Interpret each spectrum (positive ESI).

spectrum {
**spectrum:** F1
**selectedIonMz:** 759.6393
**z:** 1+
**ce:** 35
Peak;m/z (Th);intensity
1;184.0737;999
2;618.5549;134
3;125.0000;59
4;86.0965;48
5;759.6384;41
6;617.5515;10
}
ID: Level 3: SM 38:1;O2 | C43H87N2O6P | [M+H]+. Retention time: 497 s.

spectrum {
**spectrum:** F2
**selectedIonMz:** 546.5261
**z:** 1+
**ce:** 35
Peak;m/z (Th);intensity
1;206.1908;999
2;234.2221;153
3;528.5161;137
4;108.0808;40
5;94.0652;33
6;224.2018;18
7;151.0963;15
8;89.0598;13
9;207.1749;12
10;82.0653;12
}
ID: Fragment formulas: 528.5161 C36H66NO+, 234.2221 C16H28N+, 206.1908 C14H24N+, 108.0808 C7H10N+. Ion formula C36H68NO2+; adduct and structure open. Retention time: 498 s.

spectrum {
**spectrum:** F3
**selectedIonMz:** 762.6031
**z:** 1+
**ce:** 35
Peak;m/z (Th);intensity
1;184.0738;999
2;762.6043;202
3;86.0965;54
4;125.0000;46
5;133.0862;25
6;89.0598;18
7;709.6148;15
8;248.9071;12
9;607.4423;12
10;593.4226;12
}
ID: Fragments: 184.0738 C5H15NO4P+, 125.0000 C2H6O4P+, 86.0965 C5H12N+. Lipid: PC 34:0 (C42H84NO8P, [M+H]+). Only the total of carbons and double bonds is known. Retention time: 493 s.

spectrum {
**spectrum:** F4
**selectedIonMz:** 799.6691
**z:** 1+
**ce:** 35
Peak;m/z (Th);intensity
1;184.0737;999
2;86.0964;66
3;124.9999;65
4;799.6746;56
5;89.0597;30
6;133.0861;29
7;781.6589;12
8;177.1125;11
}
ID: Fragment formulas: 184.0737 C5H15NO4P+, 86.0964 C5H12N+. [M+H]+ of SM 41:2;O2, C46H91N2O6P. Retention time: 516 s.

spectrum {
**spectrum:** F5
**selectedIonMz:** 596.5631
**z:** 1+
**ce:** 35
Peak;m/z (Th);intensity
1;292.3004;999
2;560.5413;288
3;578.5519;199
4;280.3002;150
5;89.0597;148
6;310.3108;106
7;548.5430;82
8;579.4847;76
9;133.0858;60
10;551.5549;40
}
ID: Peaks explained: 578.5519 C37H72NO3+, 560.5413 C37H70NO2+, 310.3108 C20H40NO+, 292.3004 C20H38N+, 280.3002 C19H38N+. C37H74NO4+; most likely C37H73NO4 as [M+H]+. No structure assigned. Retention time: 502 s.

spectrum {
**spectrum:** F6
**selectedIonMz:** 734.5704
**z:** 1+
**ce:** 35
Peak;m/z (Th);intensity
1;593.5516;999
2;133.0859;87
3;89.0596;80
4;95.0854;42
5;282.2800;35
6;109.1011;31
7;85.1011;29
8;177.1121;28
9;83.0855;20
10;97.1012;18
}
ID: Fragment formulas: 593.5516 C38H73O4+, 95.0854 C7H11+. Ion formula C40H81NO8P+; adduct and structure open. Retention time: 517 s.

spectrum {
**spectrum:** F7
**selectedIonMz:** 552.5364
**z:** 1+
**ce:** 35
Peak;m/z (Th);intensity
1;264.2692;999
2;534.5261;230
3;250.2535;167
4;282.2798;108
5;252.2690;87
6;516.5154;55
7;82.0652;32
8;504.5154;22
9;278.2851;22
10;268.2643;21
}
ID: Assigned ions: 534.5261 C35H68NO2+, 516.5154 C35H66NO+, 282.2798 C18H36NO+, 264.2692 C18H34N+, 252.2690 C17H34N+, 250.2535 C17H32N+. Lipid: Cer 18:1;O2/17:0 (C35H69NO3, [M+H]+). Retention time: 491 s.

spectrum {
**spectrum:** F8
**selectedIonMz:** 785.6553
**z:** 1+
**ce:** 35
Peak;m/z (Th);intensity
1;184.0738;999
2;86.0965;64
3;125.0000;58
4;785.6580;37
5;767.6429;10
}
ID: Fragment formulas: 184.0738 C5H15NO4P+, 86.0965 C5H12N+. [M+H]+ of SM 40:2;O2, C45H89N2O6P. Retention time: 503 s.

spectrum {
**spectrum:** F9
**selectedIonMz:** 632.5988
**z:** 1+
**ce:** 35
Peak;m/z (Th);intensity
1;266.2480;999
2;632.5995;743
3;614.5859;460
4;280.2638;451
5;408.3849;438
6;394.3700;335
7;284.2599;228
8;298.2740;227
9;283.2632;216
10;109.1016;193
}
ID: Peaks explained: 614.5859 C41H76NO2+, 266.2480 C17H32NO+. C41H78NO3+; most likely C41H79NO4 as [M+H-H2O]+. No structure assigned. Retention time: 508 s.

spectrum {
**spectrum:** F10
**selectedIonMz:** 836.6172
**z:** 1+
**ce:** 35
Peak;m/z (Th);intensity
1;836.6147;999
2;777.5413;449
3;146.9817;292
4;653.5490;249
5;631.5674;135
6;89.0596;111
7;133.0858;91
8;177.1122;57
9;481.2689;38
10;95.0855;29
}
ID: [M+Na]+ of PC 38:2, C46H88NO8P. This ion alone may not settle the call. Retention time: 514 s.

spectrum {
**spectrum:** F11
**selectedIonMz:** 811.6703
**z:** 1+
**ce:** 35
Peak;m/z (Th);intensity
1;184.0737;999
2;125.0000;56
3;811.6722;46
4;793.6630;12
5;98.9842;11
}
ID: Fragment formulas: 184.0737 C5H15NO4P+, 125.0000 C2H6O4P+. C47H92N2O6P+; most likely C47H91N2O6P as [M+H]+. No structure assigned. Retention time: 499 s.

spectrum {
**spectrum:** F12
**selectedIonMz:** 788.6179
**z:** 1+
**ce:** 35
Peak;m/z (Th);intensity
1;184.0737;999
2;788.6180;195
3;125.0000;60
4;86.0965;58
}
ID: Fragment formulas: 184.0737 C5H15NO4P+, 125.0000 C2H6O4P+, 86.0965 C5H12N+. [M+H]+ of PC 36:1, C44H86NO8P. Retention time: 495 s.

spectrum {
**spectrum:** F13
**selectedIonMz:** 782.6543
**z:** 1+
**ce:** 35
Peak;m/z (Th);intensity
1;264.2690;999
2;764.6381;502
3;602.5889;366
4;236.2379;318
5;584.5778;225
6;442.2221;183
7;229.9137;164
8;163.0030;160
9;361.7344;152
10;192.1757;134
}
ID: Main product ions: 764.6381 C46H86NO7+, 264.2690 C18H34N+. Level 3: HexCer 40:2;O2 | C46H87NO8 | [M+H]+. Only the total of carbons and double bonds is known. Retention time: 511 s.

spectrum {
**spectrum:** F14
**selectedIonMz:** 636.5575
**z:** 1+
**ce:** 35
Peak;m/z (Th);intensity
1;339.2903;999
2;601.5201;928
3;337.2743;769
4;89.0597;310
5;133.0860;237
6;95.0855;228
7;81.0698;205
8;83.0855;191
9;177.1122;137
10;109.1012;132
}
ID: Fragments: 601.5201 C39H69O4+, 339.2903 C21H39O3+. C39H74NO5+; most likely C39H70O5 as [M+NH4]+. No structure assigned. Likely class: Glycerolipids. Retention time: 517 s.

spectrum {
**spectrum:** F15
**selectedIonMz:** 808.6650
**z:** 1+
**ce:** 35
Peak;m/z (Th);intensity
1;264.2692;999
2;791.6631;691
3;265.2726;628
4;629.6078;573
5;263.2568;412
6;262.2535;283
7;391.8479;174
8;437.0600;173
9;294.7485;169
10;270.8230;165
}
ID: Assigned ions: 629.6078 C39H81O5+, 264.2692 C18H34N+, 262.2535 C18H32N+. Level 3: HexCer 18:1;O2/24:2 | C48H89NO8 | [M+H]+. Double-bond positions are not determined. Retention time: 517 s.

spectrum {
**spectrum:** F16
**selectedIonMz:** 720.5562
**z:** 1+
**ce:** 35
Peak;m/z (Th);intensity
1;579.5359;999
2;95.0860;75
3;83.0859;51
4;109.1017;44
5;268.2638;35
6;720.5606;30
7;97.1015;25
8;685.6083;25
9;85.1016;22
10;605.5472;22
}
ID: Fragments: 579.5359 C37H71O4+, 109.1017 C8H13+, 95.0860 C7H11+, 83.0859 C6H11+. phosphatidylethanolamine; PE 34:0; C39H78NO8P; [M+H]+. Sum composition; the individual chains are not resolved. Retention time: 488 s.

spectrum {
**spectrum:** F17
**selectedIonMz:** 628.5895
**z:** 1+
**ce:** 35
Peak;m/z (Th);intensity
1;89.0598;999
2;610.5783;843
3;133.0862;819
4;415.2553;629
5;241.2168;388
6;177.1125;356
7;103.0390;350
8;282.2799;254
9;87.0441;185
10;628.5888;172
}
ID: Assigned ions: 610.5783 C38H76NO4+, 241.2168 C15H29O2+, 103.0390 C4H7O3+. [M+H]+ of Cer 38:0;O4, C38H77NO5. Retention time: 519 s.

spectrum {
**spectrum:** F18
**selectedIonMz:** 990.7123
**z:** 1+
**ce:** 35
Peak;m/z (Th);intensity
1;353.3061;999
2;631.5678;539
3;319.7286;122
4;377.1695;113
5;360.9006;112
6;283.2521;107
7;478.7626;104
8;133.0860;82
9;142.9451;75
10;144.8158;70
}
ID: Assigned ions: 631.5678 C41H75O4+, 353.3061 C22H41O3+. Lipid: DGDG 19:1_19:1 (C53H96O15, [M+NH4]+). Double-bond positions are not determined. Retention time: 501 s.

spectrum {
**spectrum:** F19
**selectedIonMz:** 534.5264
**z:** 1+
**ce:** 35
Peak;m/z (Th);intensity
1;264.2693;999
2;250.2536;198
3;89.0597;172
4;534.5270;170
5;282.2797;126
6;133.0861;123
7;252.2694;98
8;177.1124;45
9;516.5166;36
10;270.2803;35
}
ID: Assigned ions: 282.2797 C18H36NO+, 264.2693 C18H34N+, 252.2694 C17H34N+, 250.2536 C17H32N+. Ion formula C35H68NO2+; adduct and structure open. Retention time: 490 s.

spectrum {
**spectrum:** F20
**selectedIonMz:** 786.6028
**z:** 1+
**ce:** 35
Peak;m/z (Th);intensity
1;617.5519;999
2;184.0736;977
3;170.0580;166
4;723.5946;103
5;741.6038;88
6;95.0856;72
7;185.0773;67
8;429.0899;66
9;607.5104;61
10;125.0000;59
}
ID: Main product ions: 617.5519 C40H73O4+, 184.0736 C5H15NO4P+, 170.0580 C4H13NO4P+, 95.0856 C7H11+. Lipid: PC 36:2 (C44H84NO8P, [M+H]+). Only the total of carbons and double bonds is known. Retention time: 492 s.

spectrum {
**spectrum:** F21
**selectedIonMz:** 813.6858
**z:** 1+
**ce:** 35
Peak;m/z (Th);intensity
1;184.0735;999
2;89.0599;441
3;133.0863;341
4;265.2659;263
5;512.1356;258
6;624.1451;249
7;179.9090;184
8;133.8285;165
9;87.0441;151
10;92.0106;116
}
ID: Fragment formulas: 184.0735 C5H15NO4P+, 87.0441 C4H7O2+. Level 3: SM 42:2;O2 | C47H93N2O6P | [M+H]+. Retention time: 515 s.

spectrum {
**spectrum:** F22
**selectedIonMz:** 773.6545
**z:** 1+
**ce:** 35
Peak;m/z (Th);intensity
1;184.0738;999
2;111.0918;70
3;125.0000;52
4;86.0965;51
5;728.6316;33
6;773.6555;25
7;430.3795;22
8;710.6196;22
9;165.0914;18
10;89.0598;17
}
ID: Fragment formulas: 184.0738 C5H15NO4P+, 125.0000 C2H6O4P+, 111.0918 C6H11N2+, 86.0965 C5H12N+. sphingomyelin; SM 39:1;O2; C44H89N2O6P; [M+H]+. Retention time: 519 s.

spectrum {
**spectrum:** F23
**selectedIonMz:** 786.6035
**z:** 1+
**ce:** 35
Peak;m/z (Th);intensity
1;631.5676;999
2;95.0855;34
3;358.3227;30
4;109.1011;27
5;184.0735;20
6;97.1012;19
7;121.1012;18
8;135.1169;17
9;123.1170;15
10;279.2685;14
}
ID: Ion formula C44H85NO8P+; adduct and structure open. Likely class: Glycerophospholipids. Retention time: 526 s.

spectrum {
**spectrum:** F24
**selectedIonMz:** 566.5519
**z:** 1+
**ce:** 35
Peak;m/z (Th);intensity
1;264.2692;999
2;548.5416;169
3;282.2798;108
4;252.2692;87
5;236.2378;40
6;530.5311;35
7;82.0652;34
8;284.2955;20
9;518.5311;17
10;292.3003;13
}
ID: Main product ions: 548.5416 C36H70NO2+, 282.2798 C18H36NO+, 264.2692 C18H34N+, 252.2692 C17H34N+, 236.2378 C16H30N+. Head-group and chain ions give ceramide: Cer 18:1;O2/18:0, C36H71NO3, [M+H]+. Retention time: 514 s.

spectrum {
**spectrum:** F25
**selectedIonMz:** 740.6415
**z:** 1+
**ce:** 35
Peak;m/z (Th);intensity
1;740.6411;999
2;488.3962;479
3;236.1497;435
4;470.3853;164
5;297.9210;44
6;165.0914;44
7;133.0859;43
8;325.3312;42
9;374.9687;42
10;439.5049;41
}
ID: Fragment formulas: 488.3962 C27H54NO6+, 470.3853 C27H52NO5+, 236.1497 C10H22NO5+, 165.0914 C10H13O2+. DGTS or DGTA betaine lipid; DGTS 34:0; C44H85NO7; [M+H]+. Only the total of carbons and double bonds is known. Retention time: 499 s.

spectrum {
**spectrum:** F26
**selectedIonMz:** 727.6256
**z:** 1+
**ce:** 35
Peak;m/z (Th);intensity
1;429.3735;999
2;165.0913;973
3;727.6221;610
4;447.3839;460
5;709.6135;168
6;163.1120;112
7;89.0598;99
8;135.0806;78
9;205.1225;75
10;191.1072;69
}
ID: Main product ions: 709.6135 C47H81O4+, 447.3839 C29H51O3+, 429.3735 C29H49O2+, 165.0913 C10H13O2+, 163.1120 C11H15O+, 135.0806 C9H11O+. The ion is best explained as C47H83O5+. Retention time: 507 s.

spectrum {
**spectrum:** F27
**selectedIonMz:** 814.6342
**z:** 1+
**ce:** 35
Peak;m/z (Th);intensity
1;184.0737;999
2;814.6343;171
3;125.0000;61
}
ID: Fragments: 184.0737 C5H15NO4P+, 125.0000 C2H6O4P+. C46H89NO8P+; most likely C46H88NO8P as [M+H]+. No structure assigned. Retention time: 513 s.

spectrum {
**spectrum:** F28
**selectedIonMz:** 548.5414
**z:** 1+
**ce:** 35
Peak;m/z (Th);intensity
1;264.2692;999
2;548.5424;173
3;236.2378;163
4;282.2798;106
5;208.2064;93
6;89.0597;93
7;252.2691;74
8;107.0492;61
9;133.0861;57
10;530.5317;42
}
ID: Peaks explained: 264.2692 C18H34N+, 236.2378 C16H30N+. Ion formula C36H70NO2+; adduct and structure open. Likely class: Sphingolipids. May be an in-source fragment of F24. Retention time: 517 s.

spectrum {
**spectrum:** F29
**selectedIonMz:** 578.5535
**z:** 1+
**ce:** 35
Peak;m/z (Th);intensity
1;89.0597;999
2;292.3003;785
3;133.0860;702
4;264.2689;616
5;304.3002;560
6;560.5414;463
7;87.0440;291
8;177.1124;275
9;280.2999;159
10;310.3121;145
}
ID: Assigned ions: 560.5414 C37H70NO2+, 304.3002 C21H38N+, 292.3003 C20H38N+, 264.2689 C18H34N+. C37H72NO3+; most likely C37H71NO3 as [M+H]+. No structure assigned. Retention time: 504 s.

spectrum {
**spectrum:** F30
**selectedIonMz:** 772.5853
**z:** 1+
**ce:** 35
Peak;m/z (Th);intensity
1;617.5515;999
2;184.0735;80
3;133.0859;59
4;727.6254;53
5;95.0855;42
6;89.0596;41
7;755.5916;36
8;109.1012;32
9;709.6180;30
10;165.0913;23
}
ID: Fragments: 617.5515 C40H73O4+, 184.0735 C5H15NO4P+. Ion formula C43H83NO8P+; adduct and structure open. Retention time: 493 s.

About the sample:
Organism or sample type: Homo sapiens
Mass spectrometer: Obitrap ID-X Tribrid
Material: tibial bone
Clinical group: deceased body donor
Time: 219 days post-mortem
Decomposition stage: Skeletonised
Method: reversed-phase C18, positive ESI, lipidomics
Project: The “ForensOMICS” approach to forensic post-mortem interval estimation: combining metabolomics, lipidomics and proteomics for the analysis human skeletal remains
